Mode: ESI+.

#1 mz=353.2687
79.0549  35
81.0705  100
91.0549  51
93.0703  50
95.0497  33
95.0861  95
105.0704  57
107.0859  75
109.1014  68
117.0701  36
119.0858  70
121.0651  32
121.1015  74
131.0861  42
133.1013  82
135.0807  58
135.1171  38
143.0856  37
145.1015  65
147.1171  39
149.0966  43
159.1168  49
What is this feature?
Likely formula C21H36O4 ([M+H]+, ion C21H37O4+). Observed at 10.7 min.
Peaks: 159.1168 C12H15+; 149.0966 C10H13O+; 147.1171 C11H15+; 143.0856 C11H11+; 135.1171 C10H15+; 135.0807 C9H11O+; 131.0861 C10H11+; 121.1015 C9H13+; 121.0651 C8H9O+; 119.0858 C9H11+; 117.0701 C9H9+; 109.1014 C8H13+; 107.0859 C8H11+; 105.0704 C8H9+; 95.0861 C7H11+; 95.0497 C6H7O+; 93.0703 C7H9+; 91.0549 C7H7+; 81.0705 C6H9+; 79.0549 C6H7+

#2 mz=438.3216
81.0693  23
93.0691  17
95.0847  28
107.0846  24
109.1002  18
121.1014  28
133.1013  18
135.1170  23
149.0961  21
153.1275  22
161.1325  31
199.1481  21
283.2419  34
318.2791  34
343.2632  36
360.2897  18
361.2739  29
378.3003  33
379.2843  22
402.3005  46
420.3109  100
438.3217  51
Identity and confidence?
The ion is C25H44NO5+. Observed at 10.8 min.
Peaks: 438.3217 precursor; 420.3109 C25H42NO4+ (loss of H2O); 402.3005 C25H40NO3+ (loss of 2 H2O); 361.2739 C23H37O3+ (loss of C2H7NO2); 343.2632 C23H35O2+ (loss of C2H9NO3); 199.1481 C15H19+; 161.1325 C12H17+; 153.1275 C10H17O+; 149.0961 C10H13O+; 135.1170 C10H15+; 121.1014 C9H13+; 81.0693 C6H9+

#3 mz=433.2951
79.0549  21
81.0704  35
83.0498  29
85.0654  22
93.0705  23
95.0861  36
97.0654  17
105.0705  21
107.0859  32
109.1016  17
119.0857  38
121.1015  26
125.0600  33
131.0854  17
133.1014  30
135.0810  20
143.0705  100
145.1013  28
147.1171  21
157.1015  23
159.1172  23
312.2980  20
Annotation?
The ion is C26H41O5+. Observed at 10.8 min.
Peaks: 159.1172 C12H15+; 157.1015 C12H13+; 147.1171 C11H15+; 143.0705 C7H11O3+; 135.0810 C9H11O+; 131.0854 C10H11+; 125.0600 C7H9O2+; 121.1015 C9H13+; 119.0857 C9H11+; 109.1016 C8H13+; 107.0859 C8H11+; 105.0705 C8H9+; 97.0654 C6H9O+; 95.0861 C7H11+; 93.0705 C7H9+; 85.0654 C5H9O+; 83.0498 C5H7O+; 81.0704 C6H9+; 79.0549 C6H7+

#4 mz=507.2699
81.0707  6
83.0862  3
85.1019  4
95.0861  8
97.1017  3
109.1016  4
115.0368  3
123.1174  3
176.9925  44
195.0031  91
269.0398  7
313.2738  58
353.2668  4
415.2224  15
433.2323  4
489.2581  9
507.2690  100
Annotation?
[M+Na]+ of LPG 16:0, C22H45O9P. Observed at 10.8 min.
Peaks: 507.2690 precursor; 415.2224 C19H37NaO6P+ (loss of C3H8O3); 353.2668 C19H38NaO4+; 313.2738 C19H37O3+; 195.0031 C3H9NaO6P+; 176.9925 C3H7NaO5P+; 109.1016 C8H13+; 95.0861 C7H11+; 85.1019 C6H13+; 81.0707 C6H9+

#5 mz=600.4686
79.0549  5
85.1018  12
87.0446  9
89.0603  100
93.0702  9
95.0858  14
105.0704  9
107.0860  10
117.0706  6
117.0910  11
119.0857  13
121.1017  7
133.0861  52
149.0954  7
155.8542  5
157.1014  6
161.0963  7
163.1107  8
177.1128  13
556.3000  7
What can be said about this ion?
Polidocanol, CCCCCCCCCCCCOCCOCCOCCOCCOCCOCCOCCOCCOCCO or a close isomer (C30H62O10, [M+NH4]+). Likely class: Organooxygen compounds. Observed at 10.8 min.
Peaks: 177.1128 C8H17O4+; 161.0963 C11H13O+; 157.1014 C12H13+; 121.1017 C9H13+; 119.0857 C9H11+; 117.0910 C6H13O2+; 117.0706 C9H9+; 107.0860 C8H11+; 105.0704 C8H9+; 95.0858 C7H11+; 93.0702 C7H9+; 89.0603 C4H9O2+; 87.0446 C4H7O2+; 85.1018 C6H13+; 79.0549 C6H7+
Structure candidates for C30H62O10 [M+NH4]+, most likely first: Polidocanol, CCCCCCCCCCCCOCCOCCOCCOCCOCCOCCOCCOCCOCCO 93%; something else 7%

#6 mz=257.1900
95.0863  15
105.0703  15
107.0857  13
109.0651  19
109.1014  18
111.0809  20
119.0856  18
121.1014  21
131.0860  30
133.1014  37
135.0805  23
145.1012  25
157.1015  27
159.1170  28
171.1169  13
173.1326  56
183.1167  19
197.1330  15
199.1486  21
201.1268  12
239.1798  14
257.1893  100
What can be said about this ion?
The ion is C18H25O+. Observed at 10.8 min.
Peaks: 257.1893 precursor; 239.1798 C18H23+ (loss of H2O); 199.1486 C15H19+ (loss of C3H6O); 197.1330 C15H17+ (loss of C3H8O); 183.1167 C14H15+ (loss of C4H10O); 173.1326 C13H17+ (loss of C5H8O); 171.1169 C13H15+ (loss of C5H10O); 159.1170 C12H15+ (loss of C6H10O); 157.1015 C12H13+; 135.0805 C9H11O+; 131.0860 C10H11+; 121.1014 C9H13+; 119.0856 C9H11+; 111.0809 C7H11O+; 109.1014 C8H13+; 109.0651 C7H9O+; 107.0857 C8H11+; 105.0703 C8H9+; 95.0863 C7H11+

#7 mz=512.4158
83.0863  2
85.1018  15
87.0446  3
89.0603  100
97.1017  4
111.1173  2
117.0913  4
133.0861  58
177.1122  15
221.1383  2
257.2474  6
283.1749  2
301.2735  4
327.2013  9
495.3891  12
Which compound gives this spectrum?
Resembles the [M+NH4]+ spectrum of Polidocanol (CCCCCCCCCCCCOCCOCCOCCOCCOCCOCCOCCOCCOCCO, m/z 600.4681); the precursor differs by -C4H8O2. That gives C26H54O8 ([M+NH4]+). The formula is firmer than the structure. Observed at 10.8 min.
Peaks: 257.2474 C16H33O2+; 221.1383 C10H21O5+; 177.1122 C8H17O4+; 117.0913 C6H13O2+; 111.1173 C8H15+; 97.1017 C7H13+; 89.0603 C4H9O2+; 87.0446 C4H7O2+; 85.1018 C6H13+; 83.0863 C6H11+

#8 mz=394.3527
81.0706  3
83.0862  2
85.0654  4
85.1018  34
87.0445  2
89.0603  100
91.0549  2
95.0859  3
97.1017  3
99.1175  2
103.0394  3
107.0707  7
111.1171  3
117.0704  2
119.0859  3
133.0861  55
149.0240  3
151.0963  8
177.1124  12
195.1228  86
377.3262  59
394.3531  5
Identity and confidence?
Likely formula C21H44O5 ([M+NH4]+, ion C21H48NO5+). Likely class: Organooxygen compounds. Observed at 10.9 min.
Peaks: 394.3531 precursor; 195.1228 C8H19O5+; 151.0963 C6H15O4+; 107.0707 C4H11O3+; 85.1018 C6H13+
Structure candidates for C21H44O5 [M+NH4]+, most likely first: 2-[2-[2-(2-tridecoxyethoxy)ethoxy]ethoxy]ethanol, CCCCCCCCCCCCCOCCOCCOCCOCCO 13%; 2-[2-[2-(2-tridecan-7-yloxyethoxy)ethoxy]ethoxy]ethanol, CCCCCCC(CCCCCC)OCCOCCOCCOCCO 6%; CCCCCCCCCCCC(C)OCCOCCOCCOCCO (in silico) 4%; something else 77%

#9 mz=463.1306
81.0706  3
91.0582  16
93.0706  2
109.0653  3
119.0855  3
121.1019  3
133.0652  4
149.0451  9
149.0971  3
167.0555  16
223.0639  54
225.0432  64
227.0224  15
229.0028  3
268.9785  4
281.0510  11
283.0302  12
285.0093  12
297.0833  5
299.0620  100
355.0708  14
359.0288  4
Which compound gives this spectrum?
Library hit: CC1CN(c2ccc(OC(F)(F)F)cc2)CC(C)N1S(=O)(=O)c1cccc2c1CC(C(=O)O)C2; C23H25F3N2O5S; [M+H-2H2O]+. Observed at 10.9 min.
Peaks: 355.0708 C19H10F3N2O2+; 299.0620 C16H13NO3S+•; 297.0833 C20H10FN2+; 283.0302 C15H9NO3S+•; 281.0510 C16H11NO2S+•; 91.0582 C4H11S+

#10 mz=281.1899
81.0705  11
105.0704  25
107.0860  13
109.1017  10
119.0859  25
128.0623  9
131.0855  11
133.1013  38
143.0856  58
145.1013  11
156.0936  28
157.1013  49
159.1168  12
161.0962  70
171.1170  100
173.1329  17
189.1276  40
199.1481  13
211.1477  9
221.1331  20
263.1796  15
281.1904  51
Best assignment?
The ion is C20H25O+. Observed at 10.9 min.
Peaks: 281.1904 precursor; 263.1796 C20H23+ (loss of H2O); 221.1331 C17H17+ (loss of C3H8O); 199.1481 C15H19+ (loss of C5H6O); 189.1276 C13H17O+ (loss of C7H8); 173.1329 C13H17+; 171.1170 C13H15+; 161.0962 C11H13O+; 159.1168 C12H15+; 157.1013 C12H13+; 156.0936 C12H12+•; 143.0856 C11H11+; 131.0855 C10H11+; 119.0859 C9H11+; 109.1017 C8H13+; 107.0860 C8H11+; 105.0704 C8H9+; 81.0705 C6H9+

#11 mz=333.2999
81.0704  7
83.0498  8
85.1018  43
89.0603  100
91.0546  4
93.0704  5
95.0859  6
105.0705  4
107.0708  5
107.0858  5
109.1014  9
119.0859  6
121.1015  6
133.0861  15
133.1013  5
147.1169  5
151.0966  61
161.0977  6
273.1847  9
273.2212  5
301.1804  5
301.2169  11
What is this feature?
Likely formula C19H40O4 ([M+H]+, ion C19H41O4+). Likely class: Organooxygen compounds. Observed at 10.9 min.
Peaks: 151.0966 C6H15O4+; 147.1169 C11H15+; 121.1015 C9H13+; 119.0859 C9H11+; 109.1014 C8H13+; 107.0858 C8H11+; 107.0708 C4H11O3+; 105.0705 C8H9+; 95.0859 C7H11+; 93.0704 C7H9+; 91.0546 C7H7+; 85.1018 C6H13+; 83.0498 C5H7O+; 81.0704 C6H9+
Structure candidates for C19H40O4 [M+H]+, most likely first: 2-[2-(2-tridecoxyethoxy)ethoxy]ethanol, CCCCCCCCCCCCCOCCOCCOCCO 51%; something else 49%

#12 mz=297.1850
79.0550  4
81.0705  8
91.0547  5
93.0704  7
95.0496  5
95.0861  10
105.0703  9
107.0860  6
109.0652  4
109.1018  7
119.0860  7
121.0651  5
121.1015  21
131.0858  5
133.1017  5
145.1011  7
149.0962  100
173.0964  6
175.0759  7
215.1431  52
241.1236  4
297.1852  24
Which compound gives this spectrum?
The ion is C20H25O2+. Observed at 10.9 min.
Peaks: 297.1852 precursor; 241.1236 C16H17O2+ (loss of C4H8); 215.1431 C15H19O+ (loss of C5H6O); 175.0759 C11H11O2+; 173.0964 C12H13O+; 149.0962 C10H13O+; 131.0858 C10H11+; 121.1015 C9H13+; 121.0651 C8H9O+; 119.0860 C9H11+; 109.1018 C8H13+; 109.0652 C7H9O+; 107.0860 C8H11+; 105.0703 C8H9+; 95.0861 C7H11+; 95.0496 C6H7O+; 93.0704 C7H9+; 91.0547 C7H7+; 81.0705 C6H9+; 79.0550 C6H7+

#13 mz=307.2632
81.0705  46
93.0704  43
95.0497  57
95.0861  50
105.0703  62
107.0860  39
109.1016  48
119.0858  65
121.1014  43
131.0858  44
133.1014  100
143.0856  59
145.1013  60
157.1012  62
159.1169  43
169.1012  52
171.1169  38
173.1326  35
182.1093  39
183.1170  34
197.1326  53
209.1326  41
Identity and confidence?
Likely formula C20H34O2 ([M+H]+, ion C20H35O2+). Observed at 10.9 min.
Peaks: 159.1169 C12H15+; 157.1012 C12H13+; 143.0856 C11H11+; 131.0858 C10H11+; 121.1014 C9H13+; 119.0858 C9H11+; 109.1016 C8H13+; 107.0860 C8H11+; 105.0703 C8H9+; 95.0861 C7H11+; 95.0497 C6H7O+; 93.0704 C7H9+; 81.0705 C6H9+

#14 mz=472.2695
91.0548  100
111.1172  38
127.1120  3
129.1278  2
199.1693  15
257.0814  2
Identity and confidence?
The ion is C27H38NO6+. Likely class: Benzene and substituted derivatives. Observed at 11.0 min.
Peaks: 199.1693 C12H23O2+; 111.1172 C8H15+; 91.0548 C7H7+

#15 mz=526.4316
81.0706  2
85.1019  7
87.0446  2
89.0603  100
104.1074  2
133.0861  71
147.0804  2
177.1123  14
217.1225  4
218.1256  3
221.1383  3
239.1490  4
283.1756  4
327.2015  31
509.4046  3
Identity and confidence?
Likely formula C27H56O8 ([M+NH4]+, ion C27H60NO8+). Likely class: Organooxygen compounds. Observed at 11.0 min.
Peaks: 327.2015 C14H31O8+; 239.1490 C10H23O6+; 85.1019 C6H13+
Structure candidates for C27H56O8 [M+NH4]+, most likely first: CCCCCCCCCCCCCOCCOCCOCCOCCOCCOCCOCCO 19%; CCCCCCCCCCCC(C)OCCOCCOCCOCCOCCOCCOCCO (in silico) 10%; something else 71%

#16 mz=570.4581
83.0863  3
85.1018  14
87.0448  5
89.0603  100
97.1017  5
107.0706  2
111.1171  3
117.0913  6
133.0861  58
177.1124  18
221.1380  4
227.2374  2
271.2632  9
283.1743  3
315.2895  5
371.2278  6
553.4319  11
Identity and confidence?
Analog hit: Polidocanol | CCCCCCCCCCCCOCCOCCOCCOCCOCCOCCOCCOCCOCCO | [M+NH4]+ | delta -30.0106 | -CH2O. Ion C29H64NO9+, neutral C29H60O9. The formula is firmer than the structure. Observed at 11.0 min.
Peaks: 553.4319 C29H61O9+ (loss of NH3); 371.2278 C16H35O9+; 271.2632 C17H35O2+; 227.2374 C15H31O+; 177.1124 C8H17O4+; 117.0913 C6H13O2+; 111.1171 C8H15+; 107.0706 C4H11O3+; 97.1017 C7H13+; 89.0603 C4H9O2+; 87.0448 C4H7O2+; 85.1018 C6H13+; 83.0863 C6H11+

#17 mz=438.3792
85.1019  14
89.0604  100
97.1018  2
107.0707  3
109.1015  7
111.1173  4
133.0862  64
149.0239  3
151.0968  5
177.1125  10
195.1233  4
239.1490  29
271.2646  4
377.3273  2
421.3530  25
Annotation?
Likely formula C23H48O6 ([M+NH4]+, ion C23H52NO6+). Likely class: Organooxygen compounds. Observed at 11.1 min.
Peaks: 421.3530 C23H49O6+ (loss of NH3); 239.1490 C10H23O6+; 151.0968 C6H15O4+; 109.1015 C8H13+; 85.1019 C6H13+
Structure candidates for C23H48O6 [M+NH4]+, most likely first: 2-[2-[2-[2-(2-tridecoxyethoxy)ethoxy]ethoxy]ethoxy]ethanol, CCCCCCCCCCCCCOCCOCCOCCOCCOCCO 30%; something else 70%

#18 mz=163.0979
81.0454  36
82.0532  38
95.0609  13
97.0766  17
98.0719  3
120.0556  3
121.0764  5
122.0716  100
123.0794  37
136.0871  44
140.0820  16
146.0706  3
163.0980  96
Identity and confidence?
The ion is C8H11N4+. Observed at 11.1 min.
Peaks: 163.0980 precursor; 136.0871 C7H10N3+ (loss of HCN); 123.0794 C6H9N3+•; 122.0716 C6H8N3+ (loss of C2H3N); 121.0764 C7H9N2+ (loss of CH2N2); 97.0766 C5H9N2+ (loss of C3H2N2); 95.0609 C5H7N2+ (loss of C3H4N2); 81.0454 C4H5N2+ (loss of C4H6N2)

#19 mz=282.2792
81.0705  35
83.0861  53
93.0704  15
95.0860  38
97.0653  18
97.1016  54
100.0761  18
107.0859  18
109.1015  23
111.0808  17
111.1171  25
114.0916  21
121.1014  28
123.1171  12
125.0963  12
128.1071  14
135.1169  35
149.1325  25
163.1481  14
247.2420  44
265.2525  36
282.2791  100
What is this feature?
The ion is C18H36NO+. Likely class: Fatty Acyls. May be an in-source fragment. Observed at 11.2 min.
Peaks: 282.2791 precursor; 265.2525 C18H33O+ (loss of NH3); 247.2420 C18H31+ (loss of H2O + NH3); 149.1325 C11H17+; 135.1169 C10H15+; 128.1071 C7H14NO+; 125.0963 C8H13O+; 123.1171 C9H15+; 121.1014 C9H13+; 114.0916 C6H12NO+; 111.1171 C8H15+; 111.0808 C7H11O+; 109.1015 C8H13+; 107.0859 C8H11+; 100.0761 C5H10NO+; 97.1016 C7H13+; 97.0653 C6H9O+; 95.0860 C7H11+; 93.0704 C7H9+; 83.0861 C6H11+; 81.0705 C6H9+

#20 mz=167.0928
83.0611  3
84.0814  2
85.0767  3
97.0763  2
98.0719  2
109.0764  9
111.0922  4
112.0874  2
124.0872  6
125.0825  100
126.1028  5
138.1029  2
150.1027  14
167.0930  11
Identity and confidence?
Likely formula C7H10N4O ([M+H]+, ion C7H11N4O+). Likely class: Organonitrogen compounds. Observed at 11.2 min.
Peaks: 167.0930 precursor; 125.0825 C5H9N4+ (loss of C2H2O); 124.0872 C6H10N3+ (loss of HNCO); 109.0764 C6H9N2+ (loss of CH2N2O)
Structure candidates for C7H10N4O [M+H]+, most likely first: CC(=O)Nc1nc(C)nc(C)n1 (in silico) 6%; CC(=O)Nc1nnc(C)c(C)n1 (in silico) 5%; N-[6-(methylamino)pyrimidin-4-yl]acetamide, CNc1cc(NC(C)=O)ncn1 4%; something else 85%

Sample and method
Source given for the study: environmental samples
Instrument: Q Exactive
Preparation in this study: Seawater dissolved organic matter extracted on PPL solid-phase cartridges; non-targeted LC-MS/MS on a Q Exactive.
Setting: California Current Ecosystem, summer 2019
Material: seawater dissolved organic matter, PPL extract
Extract: PPL solid-phase extraction
Data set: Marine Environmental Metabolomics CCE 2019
